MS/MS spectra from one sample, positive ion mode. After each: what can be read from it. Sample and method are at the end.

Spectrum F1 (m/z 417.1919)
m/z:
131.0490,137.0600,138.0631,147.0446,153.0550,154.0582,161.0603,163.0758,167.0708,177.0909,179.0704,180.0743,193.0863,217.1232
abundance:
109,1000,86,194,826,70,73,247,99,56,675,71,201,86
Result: Composition C23H29O7+; not identified further. Likely class: Diarylheptanoids. (p = 1.00). Elutes at 331 s.
Peak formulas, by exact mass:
  217.1232: C14H17O2+
  193.0863: C11H13O3+
  179.0704: C10H11O3+
  177.0909: C11H13O2+
  167.0708: C9H11O3+
  163.0758: C10H11O2+
  161.0603: C10H9O2+
  153.0550: C8H9O3+
  147.0446: C9H7O2+
  131.0490: C9H7O+

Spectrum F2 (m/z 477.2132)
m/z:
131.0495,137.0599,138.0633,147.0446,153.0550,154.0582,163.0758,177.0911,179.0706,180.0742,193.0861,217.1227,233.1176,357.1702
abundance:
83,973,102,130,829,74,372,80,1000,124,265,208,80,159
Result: Ion C25H33O9+, likely [M+H]+ of C25H32O9; structure open. Likely class: Diarylheptanoids. (p = 1.00). Elutes at 331 s.
Ranked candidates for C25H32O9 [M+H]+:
  COc1cc(CCC(CC(CCc2cc(O)c(O)c(OC)c2)OC(C)=O)OC(C)=O)ccc1O: 0.46
  not listed: 0.54
Peak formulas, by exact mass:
  357.1702: C21H25O5+
  233.1176: C14H17O3+
  217.1227: C14H17O2+
  193.0861: C11H13O3+
  179.0706: C10H11O3+
  177.0911: C11H13O2+
  163.0758: C10H11O2+
  153.0550: C8H9O3+
  147.0446: C9H7O2+
  131.0495: C9H7O+

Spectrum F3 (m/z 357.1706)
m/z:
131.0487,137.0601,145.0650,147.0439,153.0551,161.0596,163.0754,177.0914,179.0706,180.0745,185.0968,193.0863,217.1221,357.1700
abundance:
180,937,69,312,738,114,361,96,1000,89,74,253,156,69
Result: Composition C21H25O5+; not identified further. (p = 1.00) May be an in-source fragment of F2. Elutes at 332 s.
Peak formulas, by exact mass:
  357.1700: precursor
  217.1221: C14H17O2+
  193.0863: C11H13O3+
  185.0968: C13H13O+
  179.0706: C10H11O3+
  177.0914: C11H13O2+
  163.0754: C10H11O2+
  161.0596: C10H9O2+
  153.0551: C8H9O3+
  147.0439: C9H7O2+
  145.0650: C10H9O+
  131.0487: C9H7O+

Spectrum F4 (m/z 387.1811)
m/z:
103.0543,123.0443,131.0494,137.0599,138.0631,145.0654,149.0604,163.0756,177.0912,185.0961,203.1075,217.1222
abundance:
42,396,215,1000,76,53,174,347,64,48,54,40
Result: Composition C22H27O6+; not identified further. Likely class: Diarylheptanoids. (p = 1.00). Elutes at 335 s.
Ranked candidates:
  COc1cc(CCC(C=CCCc2ccc(O)c(O)c2)OC(C)=O)ccc1O as [M+H]+ (in silico): 0.09
  COc1cc(CCC(CC(O)CCc2ccc(O)c(O)c2)OC(C)=O)ccc1O as [M+H-H2O]+ (in silico): 0.03
  not listed: 0.88
Peak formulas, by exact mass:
  217.1222: C14H17O2+
  203.1075: C13H15O2+
  185.0961: C13H13O+
  177.0912: C11H13O2+
  163.0756: C10H11O2+
  149.0604: C9H9O2+
  145.0654: C10H9O+
  131.0494: C9H7O+
  123.0443: C7H7O2+
  103.0543: C8H7+

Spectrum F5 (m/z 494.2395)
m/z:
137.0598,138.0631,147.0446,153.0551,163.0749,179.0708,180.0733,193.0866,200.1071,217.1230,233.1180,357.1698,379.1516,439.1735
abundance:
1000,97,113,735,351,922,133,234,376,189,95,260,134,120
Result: Composition C25H36NO9+; not identified further. Likely class: Diarylheptanoids. (p = 0.99). Elutes at 336 s.
Peak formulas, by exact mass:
  357.1698: C21H25O5+
  233.1180: C14H17O3+
  217.1230: C14H17O2+
  200.1071: C13H14NO+
  193.0866: C11H13O3+
  179.0708: C10H11O3+
  163.0749: C10H11O2+
  153.0551: C8H9O3+
  147.0446: C9H7O2+

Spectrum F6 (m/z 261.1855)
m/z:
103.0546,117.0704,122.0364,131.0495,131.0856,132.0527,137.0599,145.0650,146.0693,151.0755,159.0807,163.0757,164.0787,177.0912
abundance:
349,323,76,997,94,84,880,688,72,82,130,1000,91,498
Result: Composition C17H25O2+; not identified further. Likely class: Phenols. (p = 1.00). Elutes at 337 s.
Peak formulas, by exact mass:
  177.0912: C11H13O2+
  163.0757: C10H11O2+
  159.0807: C11H11O+
  151.0755: C9H11O2+
  145.0650: C10H9O+
  131.0856: C10H11+
  131.0495: C9H7O+
  117.0704: C9H9+
  103.0546: C8H7+

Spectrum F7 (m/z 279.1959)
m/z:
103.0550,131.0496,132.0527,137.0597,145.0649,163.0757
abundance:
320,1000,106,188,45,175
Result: Composition C17H27O3+; not identified further. Likely class: Phenols. (p = 1.00). Elutes at 341 s.
Ranked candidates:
  Paradol, CCCCCCCC(=O)CCc1ccc(O)c(OC)c1 as [M+H]+: 0.23
  1-(4-hydroxy-3-methoxyphenyl)decan-5-one, CCCCCC(=O)CCCCc1ccc(O)c(OC)c1 as [M+H]+: 0.11
  [6]-Gingerdiol, CCCCCC(O)CC(O)CCc1ccc(O)c(OC)c1 as [M+H-H2O]+: 0.08
  not listed: 0.58
Peak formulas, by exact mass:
  163.0757: C10H11O2+
  145.0649: C10H9O+
  131.0496: C9H7O+
  103.0550: C8H7+

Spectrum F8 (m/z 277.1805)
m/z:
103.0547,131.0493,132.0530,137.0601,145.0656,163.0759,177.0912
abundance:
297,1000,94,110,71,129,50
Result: Composition C17H25O3+; not identified further. (p = 1.00). Elutes at 342 s.
Peak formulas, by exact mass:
  177.0912: C11H13O2+
  163.0759: C10H11O2+
  145.0656: C10H9O+
  131.0493: C9H7O+
  103.0547: C8H7+

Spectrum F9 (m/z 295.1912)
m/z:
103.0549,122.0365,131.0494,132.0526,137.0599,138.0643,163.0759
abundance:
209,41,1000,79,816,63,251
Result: Ion C17H27O4+, likely [M+H]+ of C17H26O4; structure open. (p = 0.99). Elutes at 342 s.
Ranked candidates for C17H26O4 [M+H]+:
  3-hydroxy-1-(4-hydroxy-3-methoxyphenyl)decan-5-one, CCCCCC(=O)CC(O)CCc1ccc(O)c(OC)c1 (in silico): 0.19
  not listed: 0.81
Peak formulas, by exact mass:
  163.0759: C10H11O2+
  131.0494: C9H7O+
  103.0549: C8H7+

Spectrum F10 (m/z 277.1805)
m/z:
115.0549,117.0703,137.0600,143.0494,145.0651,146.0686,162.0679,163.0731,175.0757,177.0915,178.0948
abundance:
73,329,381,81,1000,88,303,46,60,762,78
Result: Composition C17H25O3+; not identified further. Likely class: Phenols. (p = 1.00). Elutes at 343 s.
Peak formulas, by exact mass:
  177.0915: C11H13O2+
  175.0757: C11H11O2+
  162.0679: C10H10O2+•
  145.0651: C10H9O+
  143.0494: C10H7O+
  117.0703: C9H9+
  115.0549: C9H7+

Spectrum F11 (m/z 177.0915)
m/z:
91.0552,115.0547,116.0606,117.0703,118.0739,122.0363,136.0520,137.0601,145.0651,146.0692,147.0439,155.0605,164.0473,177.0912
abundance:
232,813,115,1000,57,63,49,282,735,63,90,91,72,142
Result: Composition C11H13O2+; not identified further. (p = 1.00). Elutes at 344 s.
Peak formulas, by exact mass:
  177.0912: precursor
  147.0439: C9H7O2+
  145.0651: C10H9O+
  117.0703: C9H9+
  115.0547: C9H7+
  91.0552: C7H7+

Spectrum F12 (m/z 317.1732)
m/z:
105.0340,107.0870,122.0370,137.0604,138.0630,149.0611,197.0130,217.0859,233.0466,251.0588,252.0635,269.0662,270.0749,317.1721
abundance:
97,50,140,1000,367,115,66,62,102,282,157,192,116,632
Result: Ion C17H26NaO4+, likely [M+Na]+ of C17H26O4; structure open. Likely class: Phenols. This ion alone may not settle the call. (p = 0.92). Elutes at 344 s.
Peak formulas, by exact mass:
  317.1721: precursor
  149.0611: C9H9O2+
  122.0370: C7H6O2+•
  105.0340: C7H5O+

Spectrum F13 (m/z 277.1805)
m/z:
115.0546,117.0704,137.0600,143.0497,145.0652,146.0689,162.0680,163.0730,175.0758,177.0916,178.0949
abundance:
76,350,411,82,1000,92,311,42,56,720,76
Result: Composition C17H25O3+; not identified further. Likely class: Phenols. (p = 1.00). Elutes at 346 s.
Peak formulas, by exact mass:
  177.0916: C11H13O2+
  175.0758: C11H11O2+
  162.0680: C10H10O2+•
  145.0652: C10H9O+
  143.0497: C10H7O+
  117.0704: C9H9+
  115.0546: C9H7+

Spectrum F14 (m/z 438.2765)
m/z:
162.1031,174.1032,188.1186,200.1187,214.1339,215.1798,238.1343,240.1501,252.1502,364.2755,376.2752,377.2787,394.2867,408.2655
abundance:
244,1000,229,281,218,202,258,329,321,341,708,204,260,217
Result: Best ion formula, uncertain: C26H36N3O3+. (p = 0.65). Elutes at 349 s.
Peak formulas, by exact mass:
  408.2655: C25H34N3O2+
  394.2867: C25H36N3O+
  376.2752: C25H34N3+
  364.2755: C24H34N3+
  252.1502: C16H18N3+
  240.1501: C15H18N3+
  238.1343: C15H16N3+
  215.1798: C16H23+
  214.1339: C13H16N3+
  200.1187: C12H14N3+
  188.1186: C11H14N3+
  174.1032: C10H12N3+
  162.1031: C9H12N3+

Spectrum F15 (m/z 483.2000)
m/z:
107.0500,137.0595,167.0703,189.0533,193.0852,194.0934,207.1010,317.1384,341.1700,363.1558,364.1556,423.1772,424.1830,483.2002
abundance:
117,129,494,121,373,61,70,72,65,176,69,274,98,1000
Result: Ion C25H32NaO8+, likely [M+Na]+ of C25H32O8; structure open. Likely class: Diarylheptanoids. (p = 0.97). Elutes at 351 s.
Ranked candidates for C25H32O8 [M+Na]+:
  COc1cc(CCC(CC(CCc2ccc(O)cc2)OC(C)=O)OC(C)=O)cc(OC)c1O: 0.48
  not listed: 0.52
Peak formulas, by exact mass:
  483.2002: precursor
  423.1772: C23H28NaO6+
  317.1384: C18H21O5+
  194.0934: C11H14O3+•
  189.0533: C9H10NaO3+
  167.0703: C9H11O3+
  107.0500: C7H7O+

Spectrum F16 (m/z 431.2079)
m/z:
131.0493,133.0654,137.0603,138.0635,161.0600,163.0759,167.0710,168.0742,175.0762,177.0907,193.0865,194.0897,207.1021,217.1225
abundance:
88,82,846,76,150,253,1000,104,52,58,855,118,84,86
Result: Composition C24H31O7+; not identified further. Likely class: Diarylheptanoids. (p = 1.00). Elutes at 354 s.
Peak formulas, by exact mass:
  217.1225: C14H17O2+
  207.1021: C12H15O3+
  193.0865: C11H13O3+
  177.0907: C11H13O2+
  175.0762: C11H11O2+
  167.0710: C9H11O3+
  163.0759: C10H11O2+
  161.0600: C10H9O2+
  133.0654: C9H9O+
  131.0493: C9H7O+

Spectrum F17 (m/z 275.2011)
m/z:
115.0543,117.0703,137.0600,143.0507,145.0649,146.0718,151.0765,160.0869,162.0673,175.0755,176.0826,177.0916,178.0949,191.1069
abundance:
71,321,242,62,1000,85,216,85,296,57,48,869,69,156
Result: Composition C18H27O2+; not identified further. (p = 0.99). Elutes at 357 s.
Ranked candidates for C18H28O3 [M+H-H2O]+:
  CCCCCCCC(O)C=Cc1ccc(OC)c(OC)c1 (in silico): 0.10
  not listed: 0.90
Peak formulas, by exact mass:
  191.1069: C12H15O2+
  177.0916: C11H13O2+
  175.0755: C11H11O2+
  162.0673: C10H10O2+•
  151.0765: C9H11O2+
  145.0649: C10H9O+
  117.0703: C9H9+
  115.0543: C9H7+

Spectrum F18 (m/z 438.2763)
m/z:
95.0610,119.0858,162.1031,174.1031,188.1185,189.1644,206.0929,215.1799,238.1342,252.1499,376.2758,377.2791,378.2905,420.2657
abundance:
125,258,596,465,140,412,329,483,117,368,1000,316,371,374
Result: Ion C26H36N3O3+, likely [M+H]+ of C26H35N3O3; structure open. (p = 0.77). Elutes at 357 s.
Peak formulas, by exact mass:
  420.2657: C26H34N3O2+
  376.2758: C25H34N3+
  252.1499: C16H18N3+
  238.1342: C15H16N3+
  215.1799: C16H23+
  206.0929: C10H12N3O2+
  189.1644: C14H21+
  188.1185: C11H14N3+
  174.1031: C10H12N3+
  162.1031: C9H12N3+
  119.0858: C9H11+
  95.0610: C5H7N2+

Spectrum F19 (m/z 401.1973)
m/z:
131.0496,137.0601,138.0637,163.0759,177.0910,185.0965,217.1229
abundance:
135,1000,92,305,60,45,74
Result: Composition C23H29O6+; not identified further. (p = 1.00). Elutes at 361 s.
Ranked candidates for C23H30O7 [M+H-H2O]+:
  COc1cc(CCC(O)CC(CCc2ccc(O)c(OC)c2)OC(C)=O)ccc1O: 0.15
  not listed: 0.85
Peak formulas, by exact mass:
  217.1229: C14H17O2+
  185.0965: C13H13O+
  177.0910: C11H13O2+
  163.0759: C10H11O2+
  131.0496: C9H7O+

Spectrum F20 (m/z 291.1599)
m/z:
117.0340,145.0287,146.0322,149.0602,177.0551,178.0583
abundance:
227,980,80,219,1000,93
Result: Ion C17H23O4+, likely [M+H]+ of C17H22O4; structure open. (p = 0.97). Elutes at 362 s.
Ranked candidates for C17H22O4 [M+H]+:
  [6]-Dehydrogingerdione, CCCCCC(=O)CC(=O)C=Cc1ccc(O)c(OC)c1: 0.33
  not listed: 0.67
Peak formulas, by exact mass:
  177.0551: C10H9O3+
  149.0602: C9H9O2+
  145.0287: C9H5O2+
  117.0340: C8H5O+

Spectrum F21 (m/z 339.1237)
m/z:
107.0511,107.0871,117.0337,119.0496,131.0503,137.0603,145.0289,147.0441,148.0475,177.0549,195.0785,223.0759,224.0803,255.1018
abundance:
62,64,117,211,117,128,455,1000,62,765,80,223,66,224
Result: C20H18O5, seen as [M+H]+. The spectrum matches Demethoxycurcumin, COc1cc(C=CC(=O)CC(=O)C=Cc2ccc(O)cc2)ccc1O (MSI level 2). Elutes at 366 s.
Peak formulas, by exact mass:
  255.1018: C16H15O3+
  223.0759: C15H11O2+
  177.0549: C10H9O3+ feruloyl acylium
  147.0441: C9H7O2+ coumaroyl acylium
  145.0289: C9H5O2+
  131.0503: C9H7O+
  119.0496: C8H7O+ (*C=Cc1ccc(O)cc1)
  117.0337: C8H5O+

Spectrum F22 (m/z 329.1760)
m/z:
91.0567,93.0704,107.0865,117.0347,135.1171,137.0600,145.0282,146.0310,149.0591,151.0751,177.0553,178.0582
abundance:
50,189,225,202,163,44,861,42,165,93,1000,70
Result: Composition C20H25O4+; not identified further. (p = 0.99). Elutes at 367 s.
Peak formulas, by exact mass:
  177.0553: C10H9O3+
  151.0751: C9H11O2+
  149.0591: C9H9O2+
  145.0282: C9H5O2+
  135.1171: C10H15+
  117.0347: C8H5O+
  107.0865: C8H11+
  93.0704: C7H9+

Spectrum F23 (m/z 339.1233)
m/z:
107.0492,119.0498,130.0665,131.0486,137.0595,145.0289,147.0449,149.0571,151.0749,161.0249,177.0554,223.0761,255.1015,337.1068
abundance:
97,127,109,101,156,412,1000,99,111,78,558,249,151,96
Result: Level 3: C20H18O5 | [M+H]+ | Demethoxycurcumin or isomer | COc1cc(C=CC(=O)CC(=O)C=Cc2ccc(O)cc2)ccc1O. Class: Diarylheptanoids. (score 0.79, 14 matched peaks). Elutes at 368 s.
Peak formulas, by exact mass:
  255.1015: C16H15O3+
  223.0761: C15H11O2+
  177.0554: C10H9O3+
  151.0749: C9H11O2+
  147.0449: C9H7O2+
  145.0289: C9H5O2+
  131.0486: C9H7O+
  119.0498: C8H7O+

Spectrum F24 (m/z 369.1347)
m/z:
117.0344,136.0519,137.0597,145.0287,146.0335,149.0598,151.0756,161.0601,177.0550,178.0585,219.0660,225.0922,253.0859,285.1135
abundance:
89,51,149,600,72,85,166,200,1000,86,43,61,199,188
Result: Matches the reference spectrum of curcumin. Formula C21H20O6, ion [M+H]+, structure COc1cc(C=CC(=O)CC(=O)C=Cc2ccc(O)c(OC)c2)ccc1O. Alternative with the same formula: COc1cc(C=CC(=O)C=C(O)C=Cc2ccc(O)c(OC)c2)ccc1O. Belongs to Phenylpropanoids and polyketides / Diarylheptanoids. Elutes at 370 s.
Peak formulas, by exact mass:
  285.1135: C17H17O4+
  253.0859: C16H13O3+
  225.0922: C15H13O2+
  219.0660: C12H11O4+
  177.0550: C10H9O3+
  161.0601: C10H9O2+
  151.0756: C9H11O2+
  149.0598: C9H9O2+
  145.0287: C9H5O2+
  117.0344: C8H5O+

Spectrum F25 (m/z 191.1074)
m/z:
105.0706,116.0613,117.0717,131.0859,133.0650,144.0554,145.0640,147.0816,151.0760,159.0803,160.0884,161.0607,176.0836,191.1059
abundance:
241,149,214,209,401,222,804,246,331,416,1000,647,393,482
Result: Composition C12H15O2+; not identified further. (p = 1.00). Elutes at 374 s.
Peak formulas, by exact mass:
  191.1059: precursor
  176.0836: C11H12O2+•
  161.0607: C10H9O2+
  160.0884: C11H12O+•
  159.0803: C11H11O+
  151.0760: C9H11O2+
  147.0816: C10H11O+
  133.0650: C9H9O+
  131.0859: C10H11+
  105.0706: C8H9+

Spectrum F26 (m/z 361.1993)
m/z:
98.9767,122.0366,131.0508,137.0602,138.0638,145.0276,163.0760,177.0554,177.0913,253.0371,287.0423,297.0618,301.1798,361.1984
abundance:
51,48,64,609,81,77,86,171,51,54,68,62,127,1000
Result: Ion C19H30NaO5+, likely [M+Na]+ of C19H30O5; structure open. (p = 0.94). Elutes at 374 s.
Peak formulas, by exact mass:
  361.1984: precursor
  301.1798: C19H25O3+
  177.0913: C11H13O2+
  177.0554: C10H9O3+
  163.0760: C10H11O2+

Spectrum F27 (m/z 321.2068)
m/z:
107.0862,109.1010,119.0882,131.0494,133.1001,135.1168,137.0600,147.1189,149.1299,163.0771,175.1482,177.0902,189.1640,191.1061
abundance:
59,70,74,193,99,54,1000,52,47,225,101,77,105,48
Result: Composition C19H29O4+; not identified further. (p = 1.00). Elutes at 377 s.
Peak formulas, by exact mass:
  189.1640: C14H21+
  175.1482: C13H19+
  135.1168: C10H15+
  131.0494: C9H7O+
  109.1010: C8H13+
  107.0862: C8H11+

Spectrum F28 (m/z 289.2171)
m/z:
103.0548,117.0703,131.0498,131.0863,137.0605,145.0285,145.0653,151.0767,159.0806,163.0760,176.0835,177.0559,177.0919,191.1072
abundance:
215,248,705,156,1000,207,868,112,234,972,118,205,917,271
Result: Composition C19H29O2+; not identified further. (p = 1.00). Elutes at 378 s.
Peak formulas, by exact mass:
  191.1072: C12H15O2+
  177.0919: C11H13O2+
  176.0835: C11H12O2+•
  163.0760: C10H11O2+
  159.0806: C11H11O+
  151.0767: C9H11O2+
  145.0653: C10H9O+
  131.0863: C10H11+
  131.0498: C9H7O+
  117.0703: C9H9+
  103.0548: C8H7+

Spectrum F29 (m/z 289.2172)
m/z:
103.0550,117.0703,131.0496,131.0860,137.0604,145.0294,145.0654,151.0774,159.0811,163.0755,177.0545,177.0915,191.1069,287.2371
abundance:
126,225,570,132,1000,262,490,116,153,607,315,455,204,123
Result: Composition C19H29O2+; not identified further. (p = 1.00). Elutes at 380 s.
Peak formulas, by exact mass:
  191.1069: C12H15O2+
  177.0915: C11H13O2+
  163.0755: C10H11O2+
  159.0811: C11H11O+
  145.0654: C10H9O+
  131.0860: C10H11+
  131.0496: C9H7O+
  117.0703: C9H9+
  103.0550: C8H7+

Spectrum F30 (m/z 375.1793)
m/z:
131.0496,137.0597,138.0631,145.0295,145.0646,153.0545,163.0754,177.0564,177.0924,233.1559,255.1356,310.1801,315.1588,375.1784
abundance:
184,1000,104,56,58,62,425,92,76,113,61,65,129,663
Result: Level 3: C21H26O6 | [M+H]+ | Hexahydrocurcumin or isomer | c1(OC)cc(CCC(=O)CC(O)CCc2ccc(O)c(OC)c2)ccc1O. Compound class: Phenylpropanoids and polyketides > Diarylheptanoids. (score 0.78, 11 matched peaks). Elutes at 381 s.
Peak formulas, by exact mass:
  375.1784: precursor
  177.0924: C11H13O2+
  163.0754: C10H11O2+
  145.0646: C10H9O+
  131.0496: C9H7O+

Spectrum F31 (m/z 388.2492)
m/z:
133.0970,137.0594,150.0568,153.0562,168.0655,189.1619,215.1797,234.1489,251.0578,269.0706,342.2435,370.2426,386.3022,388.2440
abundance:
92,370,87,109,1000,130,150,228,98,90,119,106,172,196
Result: Composition C23H34NO4+; not identified further. (p = 0.97). Elutes at 394 s.
Ranked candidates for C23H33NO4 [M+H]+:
  CJ-21, CC=CC1C(C)=CC2CC(C)CCC2C1(C)C(O)=C1C(=O)C(CO)N(C)C1=O: 0.10
  CC=CC1C(C)=CC2CCC(C)CC2C1(C)C(O)=C1C(=O)C(CO)N(C)C1=O: 0.09
  not listed: 0.81
Peak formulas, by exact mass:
  342.2435: C22H32NO2+
  234.1489: C14H20NO2+
  215.1797: C16H23+
  168.0655: C8H10NO3+

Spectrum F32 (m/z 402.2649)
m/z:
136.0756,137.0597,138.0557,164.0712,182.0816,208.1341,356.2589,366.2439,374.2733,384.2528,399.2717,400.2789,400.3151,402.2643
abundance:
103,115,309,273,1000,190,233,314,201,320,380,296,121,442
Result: Ion C24H36NO4+, likely [M+H]+ of C24H35NO4; structure open. (p = 0.90). Elutes at 394 s.
Peak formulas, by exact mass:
  402.2643: precursor
  384.2528: C24H34NO3+
  366.2439: C24H32NO2+
  356.2589: C23H34NO2+
  208.1341: C12H18NO2+
  182.0816: C9H12NO3+
  164.0712: C9H10NO2+
  138.0557: C7H8NO2+
  136.0756: C8H10NO+

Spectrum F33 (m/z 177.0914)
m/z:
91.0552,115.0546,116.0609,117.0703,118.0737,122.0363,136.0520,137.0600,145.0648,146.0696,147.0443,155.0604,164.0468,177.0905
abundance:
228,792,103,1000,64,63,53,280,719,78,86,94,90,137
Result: Composition C11H13O2+; not identified further. (p = 1.00). Elutes at 395 s.
Ranked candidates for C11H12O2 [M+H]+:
  4-buta-1,3-dienyl-2-methoxyphenol, C=CC=Cc1ccc(O)c(OC)c1: 0.11
  not listed: 0.89
Peak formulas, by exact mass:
  177.0905: precursor
  147.0443: C9H7O2+
  145.0648: C10H9O+
  117.0703: C9H9+
  115.0546: C9H7+
  91.0552: C7H7+

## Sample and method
Source given for the study: food metagenome
Acquired on: maXis
Preparation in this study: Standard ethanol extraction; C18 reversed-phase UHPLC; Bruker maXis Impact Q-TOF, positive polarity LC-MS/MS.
Method: C18 RP-UHPLC, positive mode LC-MS/MS, Bruker maXis Impact
Material: raw ginger
Extract: ethanol
Dataset: GFOP - Food - Plate2 fruit vegetable
